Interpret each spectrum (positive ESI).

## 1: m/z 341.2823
+++, over 30%: 121.1008 [C9H13+] 135.0435 147.1147 161.1310 187.1466 [C14H19+ (C10H18O lost)] 213.1627 [C16H21+ (C8H16O lost)] 227.1773 323.2726 [C24H35+ (H2O lost)] | ++, 5 to 30%: 109.1021 133.1006 [C10H13+]
-> The ion is C24H37O+. Likely class: Steroids and steroid derivatives. (p = 0.92). Eluted at 6.9 min.

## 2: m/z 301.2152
+++, over 30%: 205.1213 [C13H17O2+ (C7H12 lost)] 219.1377 [C14H19O2+ (C6H10 lost)] 231.1371 [C15H19O2+ (C5H10 lost)] | ++, 5 to 30%: 148.0501 162.0653 163.0758 [C10H11O2+ (C10H18 lost)] 189.0902 [C12H13O2+ (C8H16 lost)] 203.1034 232.1423 245.1540 [C16H21O2+ (C4H8 lost)]
-> The ion is C20H29O2+. (p = 1.00). Eluted at 7.0 min.
Structure candidates for C20H28O2 [M+H]+, most likely first: C=C(C)c1cc2c(c(OC)c1O)C1(C)CCCC(C)(C)C1C2: 0.09; COc1c(C(C)C)cc2c(c1O)C1=C(CC2)C(C)(C)CCC1 (in silico): 0.03; something else: 0.88

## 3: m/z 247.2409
+++, over 30%: 79.0557 81.0717 93.0705 [C7H9+ (C11H22 lost)] 95.0876 107.0856 [C8H11+ (C10H20 lost)] 121.1007 [C9H13+ (C9H18 lost)] 135.1159 [C10H15+ (C8H16 lost)] 149.1319 [C11H17+ (C7H14 lost)] 163.1476 [C12H19+ (C6H12 lost)] | ++, 5 to 30%: 91.0553
-> The ion is C18H31+. (p = 1.00). Eluted at 7.2 min.

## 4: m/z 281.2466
+++, over 30%: 79.0561 81.0715 83.0871 93.0708 95.0862 [C7H11+ (C11H22O2 lost)] 97.1022 107.0859 [C8H11+ (C10H22O2 lost)] 109.1016 [C8H13+ (C10H20O2 lost)] 121.1010 [C9H13+ (C9H20O2 lost)] 135.1161 [C10H15+ (C8H18O2 lost)]
-> The ion is C18H33O2+. Another ion of the same compound would help confirm this. (p = 0.98). Eluted at 7.3 min.

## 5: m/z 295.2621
+++, over 30%: 295.2623 [C19H35O2+ precursor] | ++, 5 to 30%: 95.0857 [C7H11+] 109.0655 [C7H9O+ (C12H26O lost)] 239.1990 [C15H27O2+ (C4H8 lost)] 253.2172 265.2155 [C17H29O2+ (C2H6 lost)] | +, up to 5%: 107.0851 [C8H11+ (C11H24O2 lost)] 123.1168 [C9H15+ (C10H20O2 lost)] 137.1330 [C10H17+ (C9H18O2 lost)] 237.1870
-> The ion is C19H35O2+. (p = 0.92). Eluted at 7.4 min.
Structure candidates for C19H34O2 [M+H]+, most likely first: 2-methylpropyl (2E,4E)-3,7,11-trimethyldodeca-2,4-dienoate, CC(C=CCC(C)CCCC(C)C)=CC(=O)OCC(C)C: 0.16; butan-2-yl (2E,4E)-3,7,11-trimethyldodeca-2,4-dienoate, CCC(C)OC(=O)C=C(C)C=CCC(C)CCCC(C)C: 0.15; CC(C=CCC(C)CCCC(C)(C)C)=CC(=O)OC(C)C: 0.04; something else: 0.65

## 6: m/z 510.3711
+++, over 30%: 142.0260 [C2H9NO4P+] 147.1160 [C11H15+] 161.1321 [C12H17+] 369.3506 [C27H45+ (piece *C1CCC2(C)C(=CCC3C2CCC2(C)C(C(C)CCCC(C)C)CCC32)C1)] | ++, 5 to 30%: 109.1015 [C8H13+] 135.1173 [C10H15+] 149.1319 [C11H17+] 175.1479 [C13H19+] 215.1792 [C16H23+] 370.3548
-> Level 2: C29H52NO4P | [M+H]+ | CC(C)CCCC(C)C1CCC2C3CC=C4CC(OP(=O)(O)OCCN)CCC4(C)C3CCC12C. Eluted at 7.8 min.

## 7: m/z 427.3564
+++, over 30%: 165.0905 [C10H13O2+] | ++, 5 to 30%: 121.1011 [C9H13+] 151.0742 [C9H11O2+] 177.0890 181.0812 191.1048 201.1265 [C14H17O+] 203.1041 205.1199 223.0921
-> The ion is C29H47O2+. Likely class: Prenol lipids. (p = 0.91). Eluted at 8.2 min.
Structure candidates for C29H46O2 [M+H]+, most likely first: CC(C)=CCCC(C)=CCCC(C)CCCC1(C)CCc2c(C)c(O)c(C)c(C)c2O1: 0.10; CC(C)=CCCC(C)CCCC(C)=CCCC1(C)CCc2c(C)c(O)c(C)c(C)c2O1 (in silico): 0.03; something else: 0.87

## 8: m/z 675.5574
+++, over 30%: 357.2783 [C24H37O2+] | ++, 5 to 30%: 247.1682 [C16H23O2+] 265.2510 [C18H33O+] 283.2619 [C18H35O2+] 311.2722 [C23H35+] 339.2680 [C24H35O+] 358.2813 | +, up to 5%: 135.1160 [C10H15+] 149.1324 [C11H17+] 215.1784 [C16H23+]
-> The ion is C42H75O6+. Likely class: Steroids and steroid derivatives. (p = 0.90). Eluted at 9.7 min.

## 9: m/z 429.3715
+++, over 30%: 165.0902 [C10H13O2+] | ++, 5 to 30%: 137.0959 [C9H13O+] 149.0960 [C10H13O+] 163.1110 [C11H15O+] 166.0941 177.0903 [C11H13O2+] 191.1063 [C12H15O2+] 205.1208 [C13H17O2+] 219.1362 [C14H19O2+] 429.3719 [C29H49O2+ precursor]
-> The ion is C29H49O2+. (p = 0.99). Eluted at 10.0 min.

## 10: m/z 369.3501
+++, over 30%: 95.0869 109.1012 [C8H13+] 119.0857 [C9H11+] 121.1016 [C9H13+] 133.1005 [C10H13+] 135.1156 [C10H15+] 147.1155 [C11H15+] 161.1313 [C12H17+] 175.1466 [C13H19+ (C14H26 lost)] | ++, 5 to 30%: 369.3512 [C27H45+ precursor]
-> The ion is C27H45+. Likely class: Steroids and steroid derivatives. (p = 1.00). Eluted at 10.5 min.

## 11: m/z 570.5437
+++, over 30%: 266.2831 [C18H36N+] 284.2939 [C18H38NO+] 534.5234 [C35H68NO2+ (2 H2O lost)] 552.5344 [C35H70NO3+ (H2O lost)] 553.5418 | ++, 5 to 30%: 123.0420 181.0829 195.0919 285.2988 535.5284
-> Lipid Cer 35:0;O3 (C35H71NO4, [M+H]+); chains and positions are not fixed. (p = 0.92). Eluted at 10.5 min.

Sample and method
Source: Homo sapiens
Instrument: maXis
Preparation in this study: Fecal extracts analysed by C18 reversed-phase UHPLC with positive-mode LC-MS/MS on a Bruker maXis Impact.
Run details: material: feces; time: post supplementation; method: C18 RP-UHPLC, positive mode, Bruker maXis Impact; treatment: ketone supplementation with ketogenic diet
Project: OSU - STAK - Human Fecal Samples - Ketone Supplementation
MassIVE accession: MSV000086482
